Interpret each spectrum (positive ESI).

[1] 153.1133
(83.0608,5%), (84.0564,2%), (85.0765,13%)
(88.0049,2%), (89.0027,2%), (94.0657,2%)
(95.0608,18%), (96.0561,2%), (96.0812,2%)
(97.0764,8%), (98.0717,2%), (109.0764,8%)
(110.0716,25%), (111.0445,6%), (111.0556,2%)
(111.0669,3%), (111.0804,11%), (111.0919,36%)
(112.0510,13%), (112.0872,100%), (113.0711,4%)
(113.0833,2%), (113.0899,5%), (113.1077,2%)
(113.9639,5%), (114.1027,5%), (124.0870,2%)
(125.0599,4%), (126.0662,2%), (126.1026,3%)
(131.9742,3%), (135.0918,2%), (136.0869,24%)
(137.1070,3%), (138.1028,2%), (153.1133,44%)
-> Ion formula C7H13N4+; adduct and structure open. Retention 6.2 min.
Peak formulas, by exact mass: 83.0608 C4H7N2+ (loss of C3H6N2); 85.0765 C4H9N2+ (loss of C3H4N2); 95.0608 C5H7N2+ (loss of C2H6N2); 97.0764 C5H9N2+ (loss of C2H4N2); 109.0764 C6H9N2+ (loss of CH4N2); 110.0716 C5H8N3+ (loss of C2H5N); 111.0919 C6H11N2+ (loss of CH2N2); 112.0872 C5H10N3+ (loss of C2H3N); 114.1027 C5H12N3+ (loss of C2HN); 136.0869 C7H10N3+ (loss of NH3); 153.1133 C7H13N4+ (precursor)

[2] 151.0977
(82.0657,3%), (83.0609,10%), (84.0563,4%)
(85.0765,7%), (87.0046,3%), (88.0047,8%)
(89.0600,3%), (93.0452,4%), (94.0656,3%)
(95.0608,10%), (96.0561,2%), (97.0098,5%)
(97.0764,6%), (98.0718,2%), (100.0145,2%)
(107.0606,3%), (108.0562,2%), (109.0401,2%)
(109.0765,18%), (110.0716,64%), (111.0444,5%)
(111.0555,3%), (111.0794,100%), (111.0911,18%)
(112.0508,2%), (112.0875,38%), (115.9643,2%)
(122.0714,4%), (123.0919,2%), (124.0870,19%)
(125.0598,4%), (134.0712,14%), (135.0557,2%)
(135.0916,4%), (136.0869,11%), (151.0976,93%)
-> Ion formula C7H11N4+; adduct and structure open. Retention 6.3 min.
Peak formulas, by exact mass: 83.0609 C4H7N2+ (loss of C3H4N2); 85.0765 C4H9N2+ (loss of C3H2N2); 95.0608 C5H7N2+ (loss of C2H4N2); 97.0764 C5H9N2+ (loss of C2H2N2); 109.0765 C6H9N2+ (loss of CH2N2); 110.0716 C5H8N3+ (loss of C2H3N); 111.0911 C6H11N2+ (loss of CN2); 112.0875 C5H10N3+ (loss of C2HN); 122.0714 C6H8N3+ (loss of CH3N); 124.0870 C6H10N3+ (loss of HCN); 134.0712 C7H8N3+ (loss of NH3); 151.0976 C7H11N4+ (precursor)

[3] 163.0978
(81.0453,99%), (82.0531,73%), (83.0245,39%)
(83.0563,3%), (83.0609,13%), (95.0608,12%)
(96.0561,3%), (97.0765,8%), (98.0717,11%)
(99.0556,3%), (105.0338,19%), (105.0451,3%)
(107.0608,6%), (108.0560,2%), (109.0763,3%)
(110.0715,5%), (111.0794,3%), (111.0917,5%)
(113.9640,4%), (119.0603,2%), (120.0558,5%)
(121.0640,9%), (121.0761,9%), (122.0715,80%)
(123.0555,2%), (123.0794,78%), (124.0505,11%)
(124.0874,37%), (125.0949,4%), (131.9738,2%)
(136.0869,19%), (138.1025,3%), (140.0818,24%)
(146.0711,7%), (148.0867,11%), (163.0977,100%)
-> Ion formula C8H11N4+; adduct and structure open. Retention 6.1 min.
Peak formulas, by exact mass: 81.0453 C4H5N2+ (loss of C4H6N2); 83.0609 C4H7N2+ (loss of C4H4N2); 95.0608 C5H7N2+ (loss of C3H4N2); 97.0765 C5H9N2+ (loss of C3H2N2); 98.0717 C4H8N3+ (loss of C4H3N); 107.0608 C6H7N2+ (loss of C2H4N2); 110.0715 C5H8N3+ (loss of C3H3N); 120.0558 C6H6N3+ (loss of C2H5N); 121.0761 C7H9N2+ (loss of CH2N2); 122.0715 C6H8N3+ (loss of C2H3N); 123.0794 C6H9N3+•; 124.0874 C6H10N3+ (loss of C2HN); 136.0869 C7H10N3+ (loss of HCN); 146.0711 C8H8N3+ (loss of NH3); 163.0977 C8H11N4+ (precursor)

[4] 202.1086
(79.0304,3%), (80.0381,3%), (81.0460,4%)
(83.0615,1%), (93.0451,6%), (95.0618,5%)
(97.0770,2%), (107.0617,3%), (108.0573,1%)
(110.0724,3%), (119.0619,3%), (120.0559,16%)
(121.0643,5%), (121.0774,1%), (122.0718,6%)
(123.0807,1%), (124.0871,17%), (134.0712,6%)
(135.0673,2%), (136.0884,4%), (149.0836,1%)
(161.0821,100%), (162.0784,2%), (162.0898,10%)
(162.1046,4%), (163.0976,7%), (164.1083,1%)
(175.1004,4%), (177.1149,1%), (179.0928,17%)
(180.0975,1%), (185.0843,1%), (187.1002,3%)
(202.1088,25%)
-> Ion formula C10H12N5+; adduct and structure open. Retention 6.2 min.
Peak formulas, by exact mass: 93.0451 C5H5N2+; 120.0559 C6H6N3+ (loss of C4H6N2); 122.0718 C6H8N3+ (loss of C4H4N2); 124.0871 C6H10N3+ (loss of C4H2N2); 134.0712 C7H8N3+ (loss of C3H4N2); 161.0821 C8H9N4+ (loss of C2H3N); 163.0976 C8H11N4+ (loss of C2HN); 202.1088 C10H12N5+ (precursor)

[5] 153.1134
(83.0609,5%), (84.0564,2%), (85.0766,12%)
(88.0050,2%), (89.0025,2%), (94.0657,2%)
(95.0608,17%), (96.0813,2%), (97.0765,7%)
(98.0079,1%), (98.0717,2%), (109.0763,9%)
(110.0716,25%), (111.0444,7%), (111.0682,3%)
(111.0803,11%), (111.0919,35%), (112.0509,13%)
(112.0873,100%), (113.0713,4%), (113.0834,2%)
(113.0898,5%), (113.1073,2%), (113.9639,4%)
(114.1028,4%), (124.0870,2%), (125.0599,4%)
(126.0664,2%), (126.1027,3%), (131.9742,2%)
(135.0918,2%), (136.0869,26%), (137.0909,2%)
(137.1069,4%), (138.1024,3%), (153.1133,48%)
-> Ion formula C7H13N4+; adduct and structure open. Retention 6.3 min.
Peak formulas, by exact mass: 83.0609 C4H7N2+ (loss of C3H6N2); 85.0766 C4H9N2+ (loss of C3H4N2); 95.0608 C5H7N2+ (loss of C2H6N2); 97.0765 C5H9N2+ (loss of C2H4N2); 109.0763 C6H9N2+ (loss of CH4N2); 110.0716 C5H8N3+ (loss of C2H5N); 111.0919 C6H11N2+ (loss of CH2N2); 112.0873 C5H10N3+ (loss of C2H3N); 114.1028 C5H12N3+ (loss of C2HN); 136.0869 C7H10N3+ (loss of NH3); 153.1133 C7H13N4+ (precursor)

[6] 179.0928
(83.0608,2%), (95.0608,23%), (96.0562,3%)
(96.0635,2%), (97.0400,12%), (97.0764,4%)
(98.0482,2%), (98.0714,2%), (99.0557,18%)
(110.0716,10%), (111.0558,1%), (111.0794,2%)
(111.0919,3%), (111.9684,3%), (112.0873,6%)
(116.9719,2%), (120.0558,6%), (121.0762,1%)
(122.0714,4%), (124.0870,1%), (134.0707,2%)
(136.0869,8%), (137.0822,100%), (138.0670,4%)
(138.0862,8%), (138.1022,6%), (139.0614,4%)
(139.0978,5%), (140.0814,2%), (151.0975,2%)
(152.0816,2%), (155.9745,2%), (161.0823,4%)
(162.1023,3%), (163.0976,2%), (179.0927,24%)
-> Ion formula C8H11N4O+; adduct and structure open. Retention 6.0 min.
Peak formulas, by exact mass: 95.0608 C5H7N2+ (loss of C3H4N2O); 97.0400 C4H5N2O+ (loss of C4H6N2); 97.0764 C5H9N2+ (loss of C3H2N2O); 99.0557 C4H7N2O+ (loss of C4H4N2); 110.0716 C5H8N3+ (loss of C3H3NO); 112.0873 C5H10N3+ (loss of C3HNO); 120.0558 C6H6N3+ (loss of C2H5NO); 122.0714 C6H8N3+ (loss of C2H3NO); 136.0869 C7H10N3+ (loss of HNCO); 137.0822 C6H9N4+ (loss of C2H2O); 179.0927 C8H11N4O+ (precursor)

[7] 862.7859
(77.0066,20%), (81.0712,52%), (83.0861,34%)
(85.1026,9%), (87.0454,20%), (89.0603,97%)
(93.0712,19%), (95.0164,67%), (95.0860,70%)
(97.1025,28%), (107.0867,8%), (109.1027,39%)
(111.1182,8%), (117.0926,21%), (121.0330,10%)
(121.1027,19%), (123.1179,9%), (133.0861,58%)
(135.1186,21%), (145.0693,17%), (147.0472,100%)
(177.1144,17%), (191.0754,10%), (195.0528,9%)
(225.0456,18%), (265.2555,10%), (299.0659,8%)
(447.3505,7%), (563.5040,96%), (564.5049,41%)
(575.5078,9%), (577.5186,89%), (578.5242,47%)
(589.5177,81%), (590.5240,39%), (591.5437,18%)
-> triacylglycerol; TG 51:2; C54H100O6; [M+NH4]+. Retention 6.2 min.
Peak formulas, by exact mass: 83.0861 C6H11+; 95.0860 C7H11+; 97.1025 C7H13+; 107.0867 C8H11+; 123.1179 C9H15+; 563.5040 C36H67O4+

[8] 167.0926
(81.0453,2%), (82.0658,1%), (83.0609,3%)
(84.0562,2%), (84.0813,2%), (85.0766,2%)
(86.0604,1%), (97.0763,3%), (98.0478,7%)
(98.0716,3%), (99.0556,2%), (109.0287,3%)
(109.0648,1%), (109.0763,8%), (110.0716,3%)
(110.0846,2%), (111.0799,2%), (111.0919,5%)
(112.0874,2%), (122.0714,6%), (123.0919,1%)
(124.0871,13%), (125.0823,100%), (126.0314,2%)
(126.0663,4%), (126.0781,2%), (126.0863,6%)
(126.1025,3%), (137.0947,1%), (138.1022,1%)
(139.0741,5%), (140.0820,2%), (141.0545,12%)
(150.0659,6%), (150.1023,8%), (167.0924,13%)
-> Ion formula C7H11N4O+; adduct and structure open. Class: Organonitrogen compounds. Retention 6.3 min.
Peak formulas, by exact mass: 109.0763 C6H9N2+ (loss of CH2N2O); 111.0919 C6H11N2+ (loss of CN2O); 122.0714 C6H8N3+ (loss of CH3NO); 124.0871 C6H10N3+ (loss of HNCO); 125.0823 C5H9N4+ (loss of C2H2O); 150.0659 C7H8N3O+ (loss of NH3); 167.0924 C7H11N4O+ (precursor)

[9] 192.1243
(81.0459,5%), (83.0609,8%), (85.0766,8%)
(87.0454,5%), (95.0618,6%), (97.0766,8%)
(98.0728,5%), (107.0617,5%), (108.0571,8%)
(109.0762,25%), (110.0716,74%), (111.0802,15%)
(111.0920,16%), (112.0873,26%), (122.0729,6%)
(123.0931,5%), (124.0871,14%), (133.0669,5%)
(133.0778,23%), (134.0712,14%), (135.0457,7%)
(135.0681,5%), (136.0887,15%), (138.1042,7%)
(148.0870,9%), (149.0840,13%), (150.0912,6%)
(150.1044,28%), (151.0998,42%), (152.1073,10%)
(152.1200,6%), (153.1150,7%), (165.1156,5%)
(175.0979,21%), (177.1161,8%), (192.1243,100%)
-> Ion formula C9H14N5+; adduct and structure open. Retention 6.2 min.
Peak formulas, by exact mass: 81.0459 C4H5N2+; 83.0609 C4H7N2+; 85.0766 C4H9N2+; 97.0766 C5H9N2+ (loss of C4H5N3); 107.0617 C6H7N2+ (loss of C3H7N3); 109.0762 C6H9N2+ (loss of C3H5N3); 110.0716 C5H8N3+ (loss of C4H6N2); 111.0920 C6H11N2+ (loss of C3H3N3); 112.0873 C5H10N3+ (loss of C4H4N2); 123.0931 C7H11N2+ (loss of C2H3N3); 124.0871 C6H10N3+ (loss of C3H4N2); 134.0712 C7H8N3+ (loss of C2H6N2); 148.0870 C8H10N3+ (loss of CH4N2); 175.0979 C9H11N4+ (loss of NH3); 192.1243 C9H14N5+ (precursor)

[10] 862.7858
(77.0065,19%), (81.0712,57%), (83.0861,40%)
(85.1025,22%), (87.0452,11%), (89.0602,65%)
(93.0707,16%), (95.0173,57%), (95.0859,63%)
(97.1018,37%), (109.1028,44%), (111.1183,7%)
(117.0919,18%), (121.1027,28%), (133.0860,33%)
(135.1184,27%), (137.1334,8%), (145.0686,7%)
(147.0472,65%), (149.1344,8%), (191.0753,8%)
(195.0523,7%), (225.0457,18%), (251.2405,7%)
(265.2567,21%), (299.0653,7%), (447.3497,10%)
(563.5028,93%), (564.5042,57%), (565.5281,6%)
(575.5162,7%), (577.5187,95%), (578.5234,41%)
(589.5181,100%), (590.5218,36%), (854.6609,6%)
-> Lipid: TG 51:2 (C54H100O6, [M+NH4]+). Retention 6.3 min.
Peak formulas, by exact mass: 83.0861 C6H11+; 87.0452 C4H7O2+; 93.0707 C7H9+; 95.0859 C7H11+; 97.1018 C7H13+; 117.0919 C6H13O2+; 137.1334 C10H17+; 447.3497 C28H47O4+

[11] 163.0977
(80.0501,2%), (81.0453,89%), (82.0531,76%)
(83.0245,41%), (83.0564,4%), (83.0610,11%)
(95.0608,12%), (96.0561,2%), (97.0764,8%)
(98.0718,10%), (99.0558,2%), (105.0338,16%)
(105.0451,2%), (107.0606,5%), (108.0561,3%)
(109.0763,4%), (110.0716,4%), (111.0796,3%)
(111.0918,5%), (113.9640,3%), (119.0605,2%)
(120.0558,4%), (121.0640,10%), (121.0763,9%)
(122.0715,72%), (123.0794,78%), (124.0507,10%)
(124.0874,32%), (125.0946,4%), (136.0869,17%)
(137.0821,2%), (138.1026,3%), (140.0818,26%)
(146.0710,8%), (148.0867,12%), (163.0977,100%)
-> Ion formula C8H11N4+; adduct and structure open. Retention 6.2 min.
Peak formulas, by exact mass: 81.0453 C4H5N2+ (loss of C4H6N2); 83.0610 C4H7N2+ (loss of C4H4N2); 95.0608 C5H7N2+ (loss of C3H4N2); 97.0764 C5H9N2+ (loss of C3H2N2); 98.0718 C4H8N3+ (loss of C4H3N); 107.0606 C6H7N2+ (loss of C2H4N2); 109.0763 C6H9N2+ (loss of C2H2N2); 110.0716 C5H8N3+ (loss of C3H3N); 120.0558 C6H6N3+ (loss of C2H5N); 121.0640 C6H7N3+•; 121.0763 C7H9N2+ (loss of CH2N2); 122.0715 C6H8N3+ (loss of C2H3N); 123.0794 C6H9N3+•; 124.0874 C6H10N3+ (loss of C2HN); 136.0869 C7H10N3+ (loss of HCN); 146.0710 C8H8N3+ (loss of NH3); 163.0977 C8H11N4+ (precursor)

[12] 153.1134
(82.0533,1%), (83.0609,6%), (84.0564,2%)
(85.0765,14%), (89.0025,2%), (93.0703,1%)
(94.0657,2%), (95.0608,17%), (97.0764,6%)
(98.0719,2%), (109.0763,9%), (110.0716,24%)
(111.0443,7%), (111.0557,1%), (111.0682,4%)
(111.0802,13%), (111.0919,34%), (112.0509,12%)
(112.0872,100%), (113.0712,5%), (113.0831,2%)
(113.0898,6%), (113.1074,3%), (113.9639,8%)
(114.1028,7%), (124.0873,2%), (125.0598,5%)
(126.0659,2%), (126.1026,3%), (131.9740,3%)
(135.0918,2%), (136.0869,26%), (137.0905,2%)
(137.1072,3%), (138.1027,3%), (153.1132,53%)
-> Ion formula C7H13N4+; adduct and structure open. Retention 6.1 min.
Peak formulas, by exact mass: 83.0609 C4H7N2+ (loss of C3H6N2); 85.0765 C4H9N2+ (loss of C3H4N2); 95.0608 C5H7N2+ (loss of C2H6N2); 97.0764 C5H9N2+ (loss of C2H4N2); 109.0763 C6H9N2+ (loss of CH4N2); 110.0716 C5H8N3+ (loss of C2H5N); 111.0919 C6H11N2+ (loss of CH2N2); 112.0872 C5H10N3+ (loss of C2H3N); 114.1028 C5H12N3+ (loss of C2HN); 136.0869 C7H10N3+ (loss of NH3); 153.1132 C7H13N4+ (precursor)

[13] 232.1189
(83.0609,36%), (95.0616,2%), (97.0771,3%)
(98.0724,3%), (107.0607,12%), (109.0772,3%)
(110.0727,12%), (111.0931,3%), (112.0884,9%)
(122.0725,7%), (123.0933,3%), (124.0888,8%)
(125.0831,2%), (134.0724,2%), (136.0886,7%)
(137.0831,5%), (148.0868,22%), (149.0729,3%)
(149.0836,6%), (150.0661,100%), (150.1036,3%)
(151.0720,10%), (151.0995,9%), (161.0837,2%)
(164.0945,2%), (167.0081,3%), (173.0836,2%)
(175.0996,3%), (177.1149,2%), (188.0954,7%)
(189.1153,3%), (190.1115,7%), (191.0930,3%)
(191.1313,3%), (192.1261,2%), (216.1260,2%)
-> Ion formula C11H14N5O+; adduct and structure open. Another ion of the same compound would help confirm this. Retention 6.3 min.
Peak formulas, by exact mass: 83.0609 C4H7N2+; 107.0607 C6H7N2+; 122.0725 C6H8N3+; 137.0831 C6H9N4+ (loss of C5H5NO); 148.0868 C8H10N3+ (loss of C3H4N2O); 150.0661 C7H8N3O+ (loss of C4H6N2)

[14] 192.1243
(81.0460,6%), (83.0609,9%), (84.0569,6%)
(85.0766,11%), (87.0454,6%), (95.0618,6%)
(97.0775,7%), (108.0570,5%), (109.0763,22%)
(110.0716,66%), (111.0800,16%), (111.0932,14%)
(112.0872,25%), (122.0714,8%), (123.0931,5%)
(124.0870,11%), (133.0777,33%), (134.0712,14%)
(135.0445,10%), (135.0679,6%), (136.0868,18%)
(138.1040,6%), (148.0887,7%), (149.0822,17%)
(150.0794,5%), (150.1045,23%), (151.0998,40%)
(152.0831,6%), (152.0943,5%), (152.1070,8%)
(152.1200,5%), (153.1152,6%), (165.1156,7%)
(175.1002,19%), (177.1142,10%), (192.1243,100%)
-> Ion formula C9H14N5+; adduct and structure open. Retention 6.1 min.
Peak formulas, by exact mass: 83.0609 C4H7N2+; 85.0766 C4H9N2+; 109.0763 C6H9N2+ (loss of C3H5N3); 110.0716 C5H8N3+ (loss of C4H6N2); 112.0872 C5H10N3+ (loss of C4H4N2); 122.0714 C6H8N3+ (loss of C3H6N2); 124.0870 C6H10N3+ (loss of C3H4N2); 134.0712 C7H8N3+ (loss of C2H6N2); 135.0679 C6H7N4+ (loss of C3H7N); 136.0868 C7H10N3+ (loss of C2H4N2); 138.1040 C7H12N3+ (loss of C2H2N2); 149.0822 C7H9N4+ (loss of C2H5N); 152.0943 C6H10N5+ (loss of C3H4); 152.1070 C7H12N4+•; 192.1243 C9H14N5+ (precursor)

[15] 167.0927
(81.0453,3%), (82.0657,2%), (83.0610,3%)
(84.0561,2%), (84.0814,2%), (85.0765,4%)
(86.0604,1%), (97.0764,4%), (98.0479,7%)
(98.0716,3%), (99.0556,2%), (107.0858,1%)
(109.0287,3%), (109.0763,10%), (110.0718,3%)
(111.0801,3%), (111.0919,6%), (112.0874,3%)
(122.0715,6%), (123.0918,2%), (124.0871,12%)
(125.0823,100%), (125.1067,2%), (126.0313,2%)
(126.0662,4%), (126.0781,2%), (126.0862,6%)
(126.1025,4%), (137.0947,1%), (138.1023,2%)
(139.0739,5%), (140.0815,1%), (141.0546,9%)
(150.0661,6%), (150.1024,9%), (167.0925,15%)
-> Likely formula C7H10N4O ([M+H]+, ion C7H11N4O+). Class: Organonitrogen compounds. Retention 6.2 min.
Peak formulas, by exact mass: 85.0765 C4H9N2+ (loss of C3H2N2O); 109.0763 C6H9N2+ (loss of CH2N2O); 111.0919 C6H11N2+ (loss of CN2O); 122.0715 C6H8N3+ (loss of CH3NO); 124.0871 C6H10N3+ (loss of HNCO); 125.0823 C5H9N4+ (loss of C2H2O); 126.0662 C5H8N3O+ (loss of C2H3N); 150.0661 C7H8N3O+ (loss of NH3); 167.0925 C7H11N4O+ (precursor)
Structure candidates for C7H10N4O [M+H]+, most likely first: 0.06 CC(=O)Nc1nc(C)nc(C)n1 (in silico); 0.05 CC(=O)Nc1nnc(C)c(C)n1 (in silico); 0.04 N-[6-(methylamino)pyrimidin-4-yl]acetamide, CNc1cc(NC(C)=O)ncn1; 0.85 other

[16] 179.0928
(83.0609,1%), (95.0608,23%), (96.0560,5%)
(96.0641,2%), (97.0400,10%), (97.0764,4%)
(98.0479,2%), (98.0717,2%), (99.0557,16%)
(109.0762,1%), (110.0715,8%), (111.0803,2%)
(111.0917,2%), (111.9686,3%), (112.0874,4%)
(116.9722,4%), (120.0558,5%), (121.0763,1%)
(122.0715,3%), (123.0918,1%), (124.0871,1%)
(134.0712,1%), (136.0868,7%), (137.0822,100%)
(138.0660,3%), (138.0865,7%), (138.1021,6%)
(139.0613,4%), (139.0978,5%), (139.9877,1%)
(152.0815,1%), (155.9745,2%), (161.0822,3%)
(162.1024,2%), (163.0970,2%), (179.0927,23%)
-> Ion formula C8H11N4O+; adduct and structure open. Retention 6.1 min.
Peak formulas, by exact mass: 95.0608 C5H7N2+ (loss of C3H4N2O); 96.0560 C4H6N3+ (loss of C4H5NO); 97.0400 C4H5N2O+ (loss of C4H6N2); 97.0764 C5H9N2+ (loss of C3H2N2O); 99.0557 C4H7N2O+ (loss of C4H4N2); 110.0715 C5H8N3+ (loss of C3H3NO); 112.0874 C5H10N3+ (loss of C3HNO); 120.0558 C6H6N3+ (loss of C2H5NO); 136.0868 C7H10N3+ (loss of HNCO); 137.0822 C6H9N4+ (loss of C2H2O); 179.0927 C8H11N4O+ (precursor)

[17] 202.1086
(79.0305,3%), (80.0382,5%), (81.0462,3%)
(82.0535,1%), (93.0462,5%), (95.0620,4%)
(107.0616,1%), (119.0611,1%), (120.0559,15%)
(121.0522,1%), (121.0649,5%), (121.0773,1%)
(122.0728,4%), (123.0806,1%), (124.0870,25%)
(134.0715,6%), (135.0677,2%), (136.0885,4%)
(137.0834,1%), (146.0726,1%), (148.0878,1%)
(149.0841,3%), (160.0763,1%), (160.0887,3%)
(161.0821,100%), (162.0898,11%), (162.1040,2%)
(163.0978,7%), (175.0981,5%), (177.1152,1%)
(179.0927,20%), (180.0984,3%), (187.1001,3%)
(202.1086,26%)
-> Ion formula C10H12N5+; adduct and structure open. Retention 6.3 min.
Peak formulas, by exact mass: 120.0559 C6H6N3+ (loss of C4H6N2); 124.0870 C6H10N3+ (loss of C4H2N2); 134.0715 C7H8N3+ (loss of C3H4N2); 161.0821 C8H9N4+ (loss of C2H3N); 162.0898 C8H10N4+•; 163.0978 C8H11N4+ (loss of C2HN); 175.0981 C9H11N4+ (loss of HCN); 202.1086 C10H12N5+ (precursor)

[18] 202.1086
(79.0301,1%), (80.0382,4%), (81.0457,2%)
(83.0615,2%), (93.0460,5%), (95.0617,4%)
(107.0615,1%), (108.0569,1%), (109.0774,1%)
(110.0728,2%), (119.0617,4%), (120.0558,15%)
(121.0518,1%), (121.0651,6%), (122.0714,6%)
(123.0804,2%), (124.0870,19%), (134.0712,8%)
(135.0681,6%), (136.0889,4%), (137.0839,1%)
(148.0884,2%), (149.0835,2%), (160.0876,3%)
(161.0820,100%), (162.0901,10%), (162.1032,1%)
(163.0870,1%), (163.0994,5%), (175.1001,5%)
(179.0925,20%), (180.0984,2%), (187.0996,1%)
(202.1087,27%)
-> Ion formula C10H12N5+; adduct and structure open. Retention 6.1 min.
Peak formulas, by exact mass: 120.0558 C6H6N3+ (loss of C4H6N2); 122.0714 C6H8N3+ (loss of C4H4N2); 124.0870 C6H10N3+ (loss of C4H2N2); 134.0712 C7H8N3+ (loss of C3H4N2); 161.0820 C8H9N4+ (loss of C2H3N); 163.0994 C8H11N4+ (loss of C2HN); 202.1087 C10H12N5+ (precursor)

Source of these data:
Listed for the study as a whole: Homo sapiens, environmental samples
Mass spectrometer: Orbitrap (Q-Exactive)
Preparation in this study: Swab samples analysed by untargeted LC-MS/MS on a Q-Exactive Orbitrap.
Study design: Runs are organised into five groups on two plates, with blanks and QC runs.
Sample metadata: material: swab
